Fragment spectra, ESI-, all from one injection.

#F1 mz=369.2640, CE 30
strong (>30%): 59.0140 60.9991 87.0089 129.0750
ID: The ion is C21H37O5-. Retention 174 s.
Peaks: 59.0140 C2H3O2-; 87.0089 C3H3O3-

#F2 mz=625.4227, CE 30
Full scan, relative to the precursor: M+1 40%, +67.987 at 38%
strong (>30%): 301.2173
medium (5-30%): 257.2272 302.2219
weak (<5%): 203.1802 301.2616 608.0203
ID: The ion is C40H58NaO4-. This ion alone may not settle the call. Retention 215 s.
Peaks: 257.2272 C19H29-; 301.2173 C20H29O2-

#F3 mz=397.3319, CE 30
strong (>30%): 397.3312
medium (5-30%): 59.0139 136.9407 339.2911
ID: The ion is C24H45O4-. Retention 222 s.
Peaks: 59.0139 C2H3O2-; 339.2911 C21H39O3- (loss of C3H6O); 397.3312 C24H45O4- (precursor)

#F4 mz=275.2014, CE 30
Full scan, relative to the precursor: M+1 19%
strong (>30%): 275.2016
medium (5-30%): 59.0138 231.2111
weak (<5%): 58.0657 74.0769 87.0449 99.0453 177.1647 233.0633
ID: The ion is C18H27O2-. Likely class: Fatty Acyls. Retention 192 s.
Peaks: 59.0138 C2H3O2-; 87.0449 C4H7O2-; 99.0453 C5H7O2-; 177.1647 C13H21- (loss of C5H6O2); 231.2111 C17H27- (loss of CO2); 275.2016 C18H27O2- (precursor)

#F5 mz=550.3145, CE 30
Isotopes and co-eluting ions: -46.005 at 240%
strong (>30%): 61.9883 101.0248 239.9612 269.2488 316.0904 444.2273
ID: The ion is C26H49NO9P-. Likely class: Glycerophospholipids. This ion alone may not settle the call. Retention 220 s.
Peaks: 101.0248 C4H5O3-; 269.2488 C17H33O2-; 444.2273 C22H37O7P-•

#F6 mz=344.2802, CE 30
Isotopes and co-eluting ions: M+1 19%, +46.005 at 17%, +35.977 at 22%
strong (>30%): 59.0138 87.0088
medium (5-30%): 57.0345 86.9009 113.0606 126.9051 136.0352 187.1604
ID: The ion is C19H38NO4-. Retention 222 s.
Peaks: 57.0345 C3H5O-; 59.0138 C2H3O2-; 87.0088 C3H3O3-; 113.0606 C6H9O2-

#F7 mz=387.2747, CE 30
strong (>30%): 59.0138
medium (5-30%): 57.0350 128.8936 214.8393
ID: The ion is C21H39O6-. Retention 213 s.
Peaks: 57.0350 C3H5O-; 59.0138 C2H3O2-

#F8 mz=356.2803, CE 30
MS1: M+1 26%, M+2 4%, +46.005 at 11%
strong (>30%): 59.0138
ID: The ion is C20H38NO4-. Retention 194 s.
Peaks: 59.0138 C2H3O2-

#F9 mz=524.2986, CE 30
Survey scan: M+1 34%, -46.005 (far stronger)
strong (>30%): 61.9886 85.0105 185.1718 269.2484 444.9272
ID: The ion is C24H47NO9P-. Likely class: Glycerophospholipids. This ion alone may not settle the call. Retention 202 s.
Peaks: 269.2484 C17H33O2-

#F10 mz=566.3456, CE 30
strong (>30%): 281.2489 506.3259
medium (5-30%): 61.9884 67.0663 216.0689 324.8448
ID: Level 3: LPC 18:1 | C26H52NO7P | [M+HCOO]-. Double-bond position and branching are not determined. Retention 199 s.
Peaks: 281.2489 C18H33O2-; 506.3259 C25H49NO7P- (loss of C2H4O2)

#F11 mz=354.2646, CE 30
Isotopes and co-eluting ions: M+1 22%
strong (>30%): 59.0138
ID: The ion is C20H36NO4-. Retention 148 s.
Peaks: 59.0138 C2H3O2-

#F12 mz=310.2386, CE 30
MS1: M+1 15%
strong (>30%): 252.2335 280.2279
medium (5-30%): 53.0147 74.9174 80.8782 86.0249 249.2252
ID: C18H32NO3-; most likely C18H33NO3 as [M-H]-. No structure assigned. Retention 201 s.
Peaks: 86.0249 C3H4NO2-; 252.2335 C16H30NO- (loss of C2H2O2); 280.2279 C17H30NO2- (loss of CH2O)
Structure candidates for C18H33NO3 [M-H]-, most likely first: CCCCCCCCCCCCC=CC1OC(=O)NC1CO (in silico): 8%; C14-homoserine lactone, CCCCCCCCCCCCCC(=O)NC1CCOC1=O: 4%; none of these: 88%

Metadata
Sample origin: Caenorhabditis elegans
Instrument: Thermo Orbitrap ID-X Tribrid
Method: negative mode lipidomics, C18
Time: day 1 adult
Genotype: wild type
Medium: NGM plates with OP50, 51 mM NaCl
Material: whole worms (day 1 adults)
This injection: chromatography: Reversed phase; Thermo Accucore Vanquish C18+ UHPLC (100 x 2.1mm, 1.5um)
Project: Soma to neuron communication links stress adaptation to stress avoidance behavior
